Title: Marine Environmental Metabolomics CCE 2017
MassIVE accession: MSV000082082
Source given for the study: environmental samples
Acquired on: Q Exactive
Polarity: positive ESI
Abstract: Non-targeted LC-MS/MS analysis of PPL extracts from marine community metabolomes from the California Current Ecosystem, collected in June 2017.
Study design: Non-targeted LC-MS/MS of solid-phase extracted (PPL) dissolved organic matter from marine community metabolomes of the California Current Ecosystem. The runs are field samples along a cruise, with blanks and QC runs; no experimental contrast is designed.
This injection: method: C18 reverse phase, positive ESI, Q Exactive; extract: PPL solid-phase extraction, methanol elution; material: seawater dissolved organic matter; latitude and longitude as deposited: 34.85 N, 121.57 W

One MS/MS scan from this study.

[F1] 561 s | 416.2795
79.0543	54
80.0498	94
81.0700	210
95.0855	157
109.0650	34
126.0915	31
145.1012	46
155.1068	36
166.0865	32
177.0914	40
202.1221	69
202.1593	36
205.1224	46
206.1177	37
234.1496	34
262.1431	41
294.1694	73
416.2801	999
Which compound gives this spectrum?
C25H38NO4+; most likely C25H37NO4 as [M+H]+. No structure assigned. Confidence 0.84.
